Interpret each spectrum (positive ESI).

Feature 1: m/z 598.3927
pk 244.1658 100 C11H22N3O3+
pk 101.0708 46 C4H9N2O+
pk 598.3931 44 precursor
pk 84.0442 43 C4H6NO+
pk 199.1805 42 C11H23N2O+
pk 86.0962 35 C5H12N+
pk 355.1975 33 C16H27N4O5+
pk 354.2140 24 C16H28N5O4+
pk 129.1021 21 C6H13N2O+
pk 147.1127 18 C6H15N2O2+
pk 226.1553 17 C11H20N3O2+
pk 227.1758 14 C12H23N2O2+
pk 84.0806 14 C5H10N+
pk 355.2365 11 C19H33NO5+•
pk 208.1083 11 C10H14N3O2+
pk 372.2247 10 C16H30N5O5+
pk 130.0861 8 C6H12NO2+
pk 342.2216 5
pk 242.1505 4 C11H20N3O3+
pk 341.2189 4 C16H29N4O4+
pk 209.0924 4
pk 110.0711 3
Annotation: Ion C28H52N7O7+, likely [M+H]+ of C28H51N7O7; structure open. (p = 1.00). Eluted at 125 s.

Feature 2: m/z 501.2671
pk 215.1389 100 C10H19N2O3+
pk 70.0651 50 C4H8N+
pk 186.0873 13 C7H12N3O3+
pk 169.0607 12 C7H9N2O3+
pk 316.1866 11 C14H26N3O5+
pk 129.1022 9 C6H13N2O+
pk 86.0963 8 C5H12N+
pk 287.1351 8 C11H19N4O5+
pk 84.0443 8 C4H6NO+
pk 84.0807 7 C5H10N+
pk 153.1021 7 C8H13N2O+
pk 110.0712 7 C5H8N3+
pk 75.0552 6 C2H7N2O+
pk 298.1762 6 C14H24N3O4+
pk 72.0807 5 C4H10N+
pk 171.1128 4 C8H15N2O2+
pk 181.0971 4 C9H13N2O2+
pk 270.1088 4 C11H16N3O5+
pk 199.1076 4 C9H15N2O3+
pk 187.1077 4
pk 183.1490 3
pk 129.0658 3
Annotation: Ion C21H37N6O8+, likely [M+H]+ of C21H36N6O8; structure open. (p = 0.93). Eluted at 125 s.
Ranked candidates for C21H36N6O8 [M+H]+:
CC(C)C(NC(=O)C1CCCN1C(=O)C(NC(=O)C(CCC(N)=O)NC(=O)CN)C(C)O)C(=O)O (in silico): 20%
other: 80%

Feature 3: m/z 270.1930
pk 211.1440 100 C11H19N2O2+ (CH5N3 lost)
pk 183.1492 53 C10H19N2O+ (C2H5N3O lost)
pk 270.1926 28 precursor
pk 98.0599 24 C5H8NO+
pk 86.0963 8 C5H12N+
pk 253.1659 7 C12H21N4O2+ (NH3 lost)
pk 60.0556 7
pk 70.0650 7 C4H8N+
pk 141.1021 5 C7H13N2O+
pk 166.1226 5 C10H16NO+
pk 138.1277 4 C9H16N+
pk 113.1072 4
pk 182.1652 4
pk 85.0395 4
Annotation: Ion C12H24N5O2+, likely [M+H]+ of C12H23N5O2; structure open. (p = 1.00). Eluted at 125 s.
Ranked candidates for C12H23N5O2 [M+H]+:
cyclo(L-Leu-Arg), CC(C)CC1NC(=O)C(CCCNC(=N)N)NC1=O: 44%
CCC(C)C1NC(=O)C(CCCNC(=N)N)NC1=O (in silico): 7%
other: 49%

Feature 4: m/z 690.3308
pk 330.1673 100
pk 86.0963 97 C5H12N+
pk 187.1082 89 C8H15N2O3+
pk 312.1569 75 C15H18N7O+
pk 401.2419 60
pk 244.0937 55
pk 429.2368 46
pk 197.1289 39 C10H17N2O2+
pk 558.2796 33
pk 227.0671 31
pk 215.1398 31 C10H19N2O3+
pk 288.1567 27 C13H18N7O+
pk 187.1445 27 C9H19N2O2+
pk 215.1033 23
pk 229.1190 23
pk 262.1045 23
pk 217.0825 20
pk 344.1466 20
pk 316.1517 18 C14H18N7O2+
pk 445.1950 17 C20H31NO10+•
pk 289.1599 16
pk 201.1238 15 C9H17N2O3+
Annotation: Ion C28H48N7O13+, likely [M+H]+ of C28H47N7O13; structure open. (p = 0.96). Eluted at 126 s.

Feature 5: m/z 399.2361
pk 84.0808 100 C5H10N+
pk 158.0925 65 C6H12N3O2+
pk 70.0651 55 C4H8N+
pk 129.1023 50
pk 197.1287 42 C10H17N2O2+
pk 175.1192 36 C6H15N4O2+
pk 116.0706 31 C5H10NO2+
pk 86.0964 30 C5H12N+
pk 399.2353 27 precursor
pk 120.0808 26
pk 72.0808 15 C4H10N+
pk 110.0713 13 C5H8N3+
pk 129.0659 13 C5H9N2O2+
pk 112.0869 12 C5H10N3+
pk 115.0866 11 C5H11N2O+
pk 84.0444 10 C4H6NO+
pk 156.0769 5
pk 166.0864 5
pk 113.0709 3 C5H9N2O+
pk 85.0841 3
Annotation: Formula C17H30N6O5, ion [M+H]+. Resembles Pyroglutamylisoleucylarginine (CCC(C)C(NC(=O)C1CCC(=O)N1)C(=O)NC(CCCN=C(N)N)C(=O)O) but not peak for peak; possibly an isomer. Eluted at 126 s.

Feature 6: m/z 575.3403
pk 262.1400 100 C10H20N3O5+
pk 84.0804 28 C5H10N+
pk 361.2086 28 C15H29N4O6+
pk 129.1019 24 C6H13N2O+
pk 86.0961 22 C5H12N+
pk 197.1283 20 C10H17N2O2+
pk 147.1125 19 C6H15N2O2+
pk 199.1076 17 C9H15N2O3+
pk 575.3406 16 precursor
pk 173.1282 13 C8H17N2O2+
pk 215.1390 12 C10H19N2O3+
pk 187.1440 12 C9H19N2O2+
pk 130.0859 9 C6H12NO2+
pk 290.1354 9 C11H20N3O6+
pk 244.1293 8 C10H18N3O4+
pk 296.1974 8 C15H26N3O3+
pk 201.1233 6 C9H17N2O3+
pk 245.1136 5
pk 216.1344 5 C9H18N3O3+
pk 429.2356 5
pk 142.1223 4 C8H16NO+
pk 198.1236 4 C9H16N3O2+
Annotation: Ion C25H47N6O9+, likely [M+H]+ of C25H46N6O9; structure open. (p = 0.96). Eluted at 126 s.

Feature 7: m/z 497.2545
pk 156.0769 100 C6H10N3O2+
pk 110.0714 27 C5H8N3+
pk 70.0653 25 C4H8N+
pk 86.0966 15 C5H12N+
pk 244.1295 13 C10H18N3O4+
pk 104.0530 12 C4H10NS+
pk 269.1611 10 C12H21N4O3+
pk 342.1846 10 C16H28N3O3S+
pk 201.1058 10 C9H17N2OS+
pk 497.2532 8 precursor
pk 366.2136 8 C17H28N5O4+
pk 183.1496 6 C10H19N2O+
pk 229.1009 5
pk 181.0975 4 C9H13N2O2+
pk 324.1742 3
pk 129.1024 3
pk 84.0809 3
Annotation: Ion C22H37N6O5S+, likely [M+H]+ of C22H36N6O5S; structure open. (p = 0.97). Eluted at 126 s.

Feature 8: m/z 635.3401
pk 276.1561 100 C11H22N3O5+
pk 147.1126 99 C6H15N2O2+
pk 233.1289 81 C13H17N2O2+
pk 635.3400 81 precursor
pk 261.1236 64 C14H17N2O3+
pk 136.0755 59 C8H10NO+
pk 130.0860 48 C6H12NO2+
pk 472.2773 40 C21H38N5O7+
pk 258.1451 38 C11H20N3O4+
pk 84.0805 35 C5H10N+
pk 375.2247 33 C16H31N4O6+
pk 169.1335 33 C9H17N2O+
pk 129.1020 28 C6H13N2O+
pk 360.1919 23 C19H26N3O4+
pk 213.1235 17 C10H17N2O3+
pk 197.1285 17 C10H17N2O2+
pk 326.1718 16 C15H24N3O5+
pk 489.2341 15 C24H33N4O7+
pk 195.1127 13 C10H15N2O2+
pk 342.1816 10 C19H24N3O3+
pk 259.1294 9
pk 244.1295 9 C10H18N3O4+
Annotation: Ion C30H47N6O9+, likely [M+H]+ of C30H46N6O9; structure open. (p = 1.00). Eluted at 127 s.

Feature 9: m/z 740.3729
pk 381.1878 100
pk 156.0769 96 C6H10N3O2+
pk 740.3715 61 precursor
pk 226.1189 39 C10H16N3O3+
pk 110.0714 28 C5H8N3+
pk 169.1338 26 C9H17N2O+
pk 244.1293 21 C10H18N3O4+
pk 441.2338 20
pk 197.1286 19 C10H17N2O2+
pk 267.1088 19 C11H15N4O4+
pk 136.0759 17 C8H10NO+
pk 544.2487 16 C20H34N9O9+
pk 227.1028 14 C10H15N2O4+
pk 326.1699 13
pk 233.1289 12 C13H17N2O2+
pk 115.0868 11 C5H11N2O+
pk 261.1234 10 C14H17N2O3+
pk 249.0984 8 C11H13N4O3+
pk 585.2999 8 C24H41N8O9+
pk 129.1023 8 C6H13N2O+
pk 84.0809 8 C5H10N+
pk 641.2993 8
Annotation: Ion C35H50N9O9+, likely [M+H]+ of C35H49N9O9; structure open. Likely class: Carboxylic acids and derivatives. (p = 0.96). Eluted at 127 s.
Ranked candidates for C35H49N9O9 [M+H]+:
CC(C)C(N)C(=O)N1CCCC1C(=O)NC(Cc1ccc(O)cc1)C(=O)N1CCCC1C(=O)NC(CCC(N)=O)C(=O)NC(Cc1cnc[nH]1)C(=O)O (in silico): 10%
other: 90%

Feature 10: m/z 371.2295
pk 84.0808 100 C5H10N+
pk 130.0863 94 C6H12NO2+
pk 147.1129 73 C6H15N2O2+
pk 129.1023 62 C6H13N2O+
pk 86.0965 58 C5H12N+
pk 70.0652 45 C4H8N+
pk 197.1287 42 C10H17N2O2+
pk 371.2292 28 precursor
pk 84.0444 20 C4H6NO+
pk 72.0808 15
pk 110.0713 9
pk 156.0769 9
pk 129.0660 8
pk 169.1338 7
pk 141.0659 6
pk 260.1969 3 C12H26N3O3+
pk 233.1288 3
Annotation: Level 3: related to the [M+H]+ ion of PyroGlu-Pro-Lys, NCCCCC(NC(=O)C1CCCN1C(=O)C1CCC(=O)N1)C(=O)O, with +CH4 (+16.0313 Da). (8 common, 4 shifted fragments) Likely C17H30N4O5, observed as [M+H]+. The formula is firmer than the structure. Eluted at 127 s.

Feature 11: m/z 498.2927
pk 300.1553 100 C13H22N3O5+
pk 203.1027 52 C8H15N2O4+
pk 70.0651 30 C4H8N+
pk 171.1493 6 C9H19N2O+
pk 72.0808 6 C4H10N+
pk 98.0600 4 C5H8NO+
pk 156.0768 4 C6H10N3O2+
pk 126.0549 4
pk 191.0815 4
pk 195.1128 3
pk 110.0713 3
pk 195.1491 3
Annotation: Ion C23H40N5O7+, likely [M+H]+ of C23H39N5O7; structure open. (p = 0.99). Eluted at 127 s.
Ranked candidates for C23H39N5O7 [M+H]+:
CC(C)C(N)C(=O)NC(C(=O)N1CCCC1C(=O)N1CCCC1C(=O)NC(CO)C(=O)O)C(C)C (in silico): 14%
other: 86%

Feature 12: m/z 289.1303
pk 70.0651 100 C4H8N+
pk 116.0706 31 C5H10NO2+
pk 174.0664 12 C9H8N3O+
pk 104.0495 9 C7H6N+
pk 226.0979 4 C13H12N3O+ (CH5NO2 lost)
pk 110.0713 3
Annotation: Formula only (level 4): C14H16N4O3, [M+H]+. Eluted at 129 s.

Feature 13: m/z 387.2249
pk 70.0651 100 C4H8N+
pk 127.0866 33 C6H11N2O+
pk 183.1494 30 C10H19N2O+
pk 217.1186 20 C9H17N2O4+
pk 86.0965 19 C5H12N+
pk 155.0815 15 C7H11N2O2+
pk 211.1443 6 C11H19N2O2+
pk 256.1293 5 C11H18N3O4+
pk 159.0765 5 C6H11N2O3+
pk 274.1400 4 C11H20N3O5+
pk 268.1660 3
Annotation: Ion C17H31N4O6+, likely [M+H]+ of C17H30N4O6; structure open. Likely class: Polypeptides. (p = 0.98). Eluted at 129 s.
Ranked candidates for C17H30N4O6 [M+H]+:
CCC(C)C(NC(=O)C1CCCN1C(=O)CN)C(=O)NC(C(=O)O)C(C)O (in silico): 12%
other: 88%

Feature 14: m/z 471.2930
pk 244.1319 100 C13H16N4O+•
pk 70.0656 41 C4H8N+
pk 147.0777 21
pk 129.1033 20
pk 84.0813 8 C5H10N+
pk 86.0970 8 C5H12N+
pk 130.0509 7
pk 227.1051 6
pk 183.1510 6
pk 217.1206 5
pk 110.0721 5 C5H8N3+
pk 471.2954 3 precursor
pk 184.1543 3
Annotation: Composition C21H39N6O6+; not identified further. (p = 1.00). Eluted at 130 s.

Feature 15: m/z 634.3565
pk 244.1292 100 C10H18N3O4+
pk 391.2351 17
pk 129.1020 16 C6H13N2O+
pk 147.0762 15 C5H11N2O3+
pk 634.3556 13 precursor
pk 292.1661 13 C15H22N3O3+
pk 343.1979 9 C15H27N4O5+
pk 256.1656 9 C12H22N3O3+
pk 373.2240 4 C20H29N4O3+
pk 130.0496 4 C5H8NO3+
pk 84.0805 4 C5H10N+
pk 227.1027 4 C10H15N2O4+
Annotation: Ion C30H48N7O8+, likely [M+H]+ of C30H47N7O8; structure open. (p = 0.99). Eluted at 130 s.
Ranked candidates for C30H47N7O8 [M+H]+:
CC(C)C(NC(=O)C(CCCCN)NC(=O)C(N)Cc1ccc(O)cc1)C(=O)N1CCCC1C(=O)NC(CCC(N)=O)C(=O)O (in silico): 21%
CC(C)C(NC(=O)C(Cc1ccc(O)cc1)NC(=O)C(N)CCCCN)C(=O)N1CCCC1C(=O)NC(CCC(N)=O)C(=O)O (in silico): 4%
other: 75%

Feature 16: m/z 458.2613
pk 70.0650 100 C4H8N+
pk 226.1194 43 C10H16N3O3+
pk 345.1781 35
pk 230.1143 29 C9H16N3O4+
pk 183.1496 24 C10H19N2O+
pk 231.0984 20 C9H15N2O5+
pk 101.0709 19 C4H9N2O+
pk 84.0443 18 C4H6NO+
pk 211.1446 16 C11H19N2O2+
pk 129.1022 15 C6H13N2O+
pk 86.0963 13 C5H12N+
pk 115.0865 12 C5H11N2O+
pk 198.1240 11 C9H16N3O2+
pk 213.0874 10 C9H13N2O4+
pk 248.1248 10 C9H18N3O5+
pk 458.2629 10 precursor
pk 327.1675 8
pk 328.1518 7
pk 84.0807 7 C5H10N+
pk 120.0655 6 C4H10NO3+
pk 244.1299 5 C10H18N3O4+
pk 212.1037 4
Annotation: Ion C20H36N5O7+, likely [M+H]+ of C20H35N5O7; structure open. Likely class: Polypeptides. (p = 1.00). Eluted at 131 s.

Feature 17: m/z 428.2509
pk 244.1296 100 C10H18N3O4+
pk 70.0651 34 C4H8N+
pk 147.0766 27 C5H11N2O3+
pk 130.0500 9 C5H8NO3+
pk 227.1031 8 C10H15N2O4+
pk 86.0965 7 C5H12N+
pk 157.1338 6 C8H17N2O+
Annotation: Ion C19H34N5O6+, likely [M+H]+ of C19H33N5O6; structure open. (p = 1.00). Eluted at 131 s.
Ranked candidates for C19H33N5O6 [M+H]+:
CCC(C)C(NC(=O)C(C)N)C(=O)N1CCCC1C(=O)NC(CCC(N)=O)C(=O)O (in silico): 10%
CC(C)CC(NC(=O)C(C)N)C(=O)N1CCCC1C(=O)NC(CCC(N)=O)C(=O)O (in silico): 7%
other: 83%

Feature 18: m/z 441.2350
pk 70.0651 100 C4H8N+
pk 169.1336 68 C9H17N2O+
pk 170.1368 43
pk 229.1082 31 C12H13N4O+
pk 228.1059 31
pk 227.1028 30 C10H15N2O4+
pk 328.1766 24 C16H26NO6+
pk 71.0685 24
pk 197.1285 23 C10H17N2O2+
pk 116.0706 23 C5H10NO2+
pk 230.1142 23 C9H16N3O4+
pk 171.1393 20
pk 198.1317 19
pk 231.1174 18 C18H15+
pk 199.1340 13
pk 327.1741 11
pk 117.0740 9
pk 72.0807 7 C4H10N+
pk 86.0963 6 C5H12N+
pk 326.1712 5 C15H24N3O5+
pk 213.0872 4 C9H13N2O4+
pk 118.0752 4
Annotation: Ion C20H33N4O7+, likely [M+H]+ of C20H32N4O7; structure open. (p = 0.99). Eluted at 131 s.

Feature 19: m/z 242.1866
pk 84.0806 100 C5H10N+
pk 225.1601 74 C12H21N2O2+ (NH3 lost)
pk 86.0963 65 C5H12N+
pk 113.1072 64 C6H13N2+
pk 85.0395 56 C3H5N2O+
pk 141.1022 54 C7H13N2O+
pk 197.1650 33 C11H21N2O+ (CH3NO lost)
pk 112.0756 28 C6H10NO+
pk 242.1867 19 precursor
pk 152.1434 17 C10H18N+ (C2H6N2O2 lost)
pk 129.1022 16 C6H13N2O+
pk 169.0973 14 C8H13N2O2+ (C4H11N lost)
pk 70.0650 13 C4H8N+
pk 113.0345 10 C4H5N2O2+
pk 67.0541 8 C5H7+
pk 69.0697 7 C5H9+
pk 180.1386 4
pk 96.0806 4
pk 170.1050 4
Annotation: Ion C12H24N3O2+, likely [M+H]+ of C12H23N3O2; structure open. (p = 0.72). Eluted at 132 s.
Ranked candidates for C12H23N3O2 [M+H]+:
3-(4-aminobutyl)-6-(2-methylpropyl)piperazine-2,5-dione, CC(C)CC1NC(=O)C(CCCCN)NC1=O: 40%
3-(4-aminobutyl)-6-[(2S)-butan-2-yl]piperazine-2,5-dione, CCC(C)C1NC(=O)C(CCCCN)NC1=O (in silico): 10%
other: 50%

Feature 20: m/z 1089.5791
pk 215.1388 100 C10H19N2O3+
pk 545.2909 49
pk 230.1134 49 C9H16N3O4+
pk 331.1607 46
pk 316.1864 45 C14H26N3O5+
pk 527.2806 37
pk 298.1761 11 C14H24N3O4+
pk 195.0762 7 C9H11N2O3+
pk 213.0868 7 C9H13N2O4+
pk 119.0813 7 C4H11N2O2+
pk 199.1075 5 C9H15N2O3+
pk 314.1346 5 C13H20N3O6+
pk 296.1241 5 C13H18N3O5+
pk 171.1126 4 C8H15N2O2+
pk 153.1020 4
pk 252.0973 4
Annotation: Composition C46H81N12O18+; not identified further. Another ion of the same compound would help confirm this. (p = 0.94). Eluted at 132 s.

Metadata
Source: Escherichia coli
MS platform: Orbitrap ID-X
Method: Orbitrap ID-X LC-MS/MS
Extract: XAD resin
Medium: LB
Dataset: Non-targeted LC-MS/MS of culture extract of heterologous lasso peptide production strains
